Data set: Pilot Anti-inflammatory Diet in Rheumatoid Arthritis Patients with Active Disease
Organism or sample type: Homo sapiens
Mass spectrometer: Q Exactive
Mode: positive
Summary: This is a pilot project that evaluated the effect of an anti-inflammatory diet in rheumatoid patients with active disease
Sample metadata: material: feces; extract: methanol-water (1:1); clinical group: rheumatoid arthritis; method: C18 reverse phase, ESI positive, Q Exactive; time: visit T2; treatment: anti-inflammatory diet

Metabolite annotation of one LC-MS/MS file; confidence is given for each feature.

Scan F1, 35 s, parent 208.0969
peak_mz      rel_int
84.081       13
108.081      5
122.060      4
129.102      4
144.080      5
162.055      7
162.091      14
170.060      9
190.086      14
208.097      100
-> Ion C11H14NO3+, likely [M+H]+ of C11H13NO3; structure open.
Peaks: m/z 84.081 C5H10N+; m/z 108.081 C7H10N+; m/z 122.060 C7H8NO+ (C4H6O2 lost); m/z 144.080 C10H10N+ (CH2O2 + H2O lost); m/z 162.055 C9H8NO2+ (C2H6O lost); m/z 162.091 C10H12NO+ (CH2O2 lost); m/z 190.086 C11H12NO2+ (H2O lost); m/z 208.097 C11H14NO3+ (precursor)
Possible structures for C11H13NO3 [M+H]+ (probability): N-(2-hydroxyphenyl)-4-oxopentanamide, CC(=O)CCC(=O)Nc1ccccc1O: 0.06; N-(4-hydroxyphenyl)-4-oxopentanamide, CC(=O)CCC(=O)Nc1ccc(O)cc1: 0.04; something else: 0.90

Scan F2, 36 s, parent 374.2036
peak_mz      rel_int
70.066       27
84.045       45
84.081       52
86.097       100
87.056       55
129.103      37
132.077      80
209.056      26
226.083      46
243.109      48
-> Ion C15H28N5O6+, likely [M+H]+ of C15H27N5O6; structure open. Likely class: Polypeptides.
Peaks: m/z 70.066 C4H8N+; m/z 84.045 C4H6NO+; m/z 84.081 C5H10N+; m/z 86.097 C5H12N+; m/z 87.056 C3H7N2O+; m/z 129.103 C6H13N2O+; m/z 132.077 C4H10N3O2+; m/z 226.083 C9H12N3O4+; m/z 243.109 C9H15N4O4+
Possible structures for C15H27N5O6 [M+H]+ (probability): Asn-Gln-Ile, CCC(C)C(NC(=O)C(CCC(N)=O)NC(=O)C(N)CC(N)=O)C(=O)O: 0.09; Asn-Gln-Leu, CC(C)CC(NC(=O)C(CCC(N)=O)NC(=O)C(N)CC(N)=O)C(=O)O: 0.07; something else: 0.84

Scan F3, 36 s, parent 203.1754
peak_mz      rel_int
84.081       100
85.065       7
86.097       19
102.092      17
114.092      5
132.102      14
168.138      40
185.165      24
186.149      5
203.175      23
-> Ion formula C10H23N2O2+; adduct and structure open.
Peaks: m/z 84.081 C5H10N+; m/z 85.065 C5H9O+; m/z 86.097 C5H12N+; m/z 102.092 C5H12NO+; m/z 114.092 C6H12NO+ (C4H11NO lost); m/z 132.102 C6H14NO2+ (C4H9N lost); m/z 168.138 C10H18NO+ (H2O + NH3 lost); m/z 185.165 C10H21N2O+ (H2O lost); m/z 186.149 C10H20NO2+ (NH3 lost); m/z 203.175 C10H23N2O2+ (precursor)

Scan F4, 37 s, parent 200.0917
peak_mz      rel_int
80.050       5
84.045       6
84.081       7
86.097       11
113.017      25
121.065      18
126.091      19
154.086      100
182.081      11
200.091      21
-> Ion formula C9H14NO4+; adduct and structure open. Likely class: Carboxylic acids and derivatives.
Peaks: m/z 80.050 C5H6N+; m/z 84.045 C4H6NO+; m/z 84.081 C5H10N+; m/z 86.097 C5H12N+; m/z 121.065 C8H9O+ (CH5NO3 lost); m/z 126.091 C7H12NO+ (C2H2O3 lost); m/z 154.086 C8H12NO2+ (CH2O2 lost); m/z 182.081 C9H12NO3+ (H2O lost); m/z 200.091 C9H14NO4+ (precursor)

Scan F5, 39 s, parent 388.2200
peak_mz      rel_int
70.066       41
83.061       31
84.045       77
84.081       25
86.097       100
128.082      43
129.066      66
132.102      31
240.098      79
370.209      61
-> Ion C16H30N5O6+, likely [M+H]+ of C16H29N5O6; structure open.
Peaks: m/z 70.066 C4H8N+; m/z 83.061 C4H7N2+; m/z 84.045 C4H6NO+; m/z 84.081 C5H10N+; m/z 86.097 C5H12N+; m/z 128.082 C5H10N3O+; m/z 129.066 C5H9N2O2+; m/z 132.102 C6H14NO2+; m/z 240.098 C10H14N3O4+; m/z 370.209 C16H28N5O5+ (H2O lost)
Possible structures for C16H29N5O6 [M+H]+ (probability): Gln-Gln-Leu, CC(C)CC(NC(=O)C(CCC(N)=O)NC(=O)C(N)CCC(N)=O)C(=O)O: 0.43; Gln-Gln-Ile, CCC(C)C(NC(=O)C(CCC(N)=O)NC(=O)C(N)CCC(N)=O)C(=O)O: 0.10; something else: 0.47

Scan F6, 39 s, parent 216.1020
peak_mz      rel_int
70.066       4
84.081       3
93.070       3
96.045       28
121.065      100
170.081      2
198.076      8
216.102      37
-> Ion formula C13H14NO2+; adduct and structure open.
Peaks: m/z 96.045 C5H6NO+; m/z 121.065 C8H9O+ (C5H5NO lost); m/z 216.102 C13H14NO2+ (precursor)

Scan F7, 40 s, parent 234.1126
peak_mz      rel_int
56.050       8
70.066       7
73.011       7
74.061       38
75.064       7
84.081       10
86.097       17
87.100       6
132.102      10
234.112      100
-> Ion formula C13H16NO3+; adduct and structure open.
Peaks: m/z 56.050 C3H6N+; m/z 70.066 C4H8N+; m/z 74.061 C3H8NO+; m/z 84.081 C5H10N+; m/z 86.097 C5H12N+; m/z 234.112 C13H16NO3+ (precursor)

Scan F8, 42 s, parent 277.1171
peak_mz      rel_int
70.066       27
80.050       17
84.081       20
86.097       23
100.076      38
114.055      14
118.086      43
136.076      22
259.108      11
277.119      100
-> Best ion formula, uncertain: C14H17N2O4+.
Peaks: m/z 70.066 C4H8N+; m/z 80.050 C5H6N+; m/z 84.081 C5H10N+; m/z 86.097 C5H12N+; m/z 100.076 C5H10NO+; m/z 114.055 C5H8NO2+; m/z 118.086 C5H12NO2+; m/z 136.076 C8H10NO+; m/z 259.108 C14H15N2O3+ (H2O lost); m/z 277.119 C14H17N2O4+ (precursor)

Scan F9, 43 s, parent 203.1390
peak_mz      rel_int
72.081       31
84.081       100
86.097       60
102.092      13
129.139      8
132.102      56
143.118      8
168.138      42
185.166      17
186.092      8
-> Ion C9H19N2O3+, likely [M+H]+ of C9H18N2O3; structure open. Likely class: Carboxylic acids and derivatives.
Peaks: m/z 72.081 C4H10N+; m/z 84.081 C5H10N+; m/z 86.097 C5H12N+; m/z 102.092 C5H12NO+; m/z 129.139 C7H17N2+ (C2H2O3 lost); m/z 132.102 C6H14NO2+ (C3H5NO lost); m/z 143.118 C7H15N2O+ (C2H4O2 lost)

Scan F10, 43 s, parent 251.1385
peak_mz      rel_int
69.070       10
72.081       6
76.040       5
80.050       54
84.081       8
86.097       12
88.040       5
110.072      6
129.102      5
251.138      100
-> Ion formula C13H19N2O3+; adduct and structure open.
Peaks: m/z 69.070 C5H9+; m/z 72.081 C4H10N+; m/z 76.040 C2H6NO2+; m/z 80.050 C5H6N+; m/z 84.081 C5H10N+; m/z 86.097 C5H12N+; m/z 88.040 C3H6NO2+; m/z 129.102 C6H13N2O+; m/z 251.138 C13H19N2O3+ (precursor)
Possible structures for C13H19N2O3 [M]+ (probability): O=C(O)CNC(=O)CCCCC[n+]1ccccc1 (in silico): 0.17; something else: 0.83

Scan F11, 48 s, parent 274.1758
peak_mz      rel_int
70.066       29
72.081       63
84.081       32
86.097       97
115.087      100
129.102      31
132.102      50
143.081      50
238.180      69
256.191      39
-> Ion C12H24N3O4+, likely [M+H]+ of C12H23N3O4; structure open.
Peaks: m/z 70.066 C4H8N+; m/z 72.081 C4H10N+; m/z 84.081 C5H10N+; m/z 86.097 C5H12N+; m/z 115.087 C5H11N2O+; m/z 129.102 C6H13N2O+; m/z 132.102 C6H14NO2+; m/z 143.081 C6H11N2O2+

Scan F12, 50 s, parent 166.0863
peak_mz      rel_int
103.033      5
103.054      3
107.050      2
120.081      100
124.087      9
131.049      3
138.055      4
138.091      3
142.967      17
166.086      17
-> Ion formula C9H12NO2+; adduct and structure open. Likely class: Carboxylic acids and derivatives. Possibly formed in the source.
Peaks: m/z 120.081 C8H10N+ (CH2O2 lost); m/z 138.055 C7H8NO2+ (C2H4 lost); m/z 166.086 C9H12NO2+ (precursor)
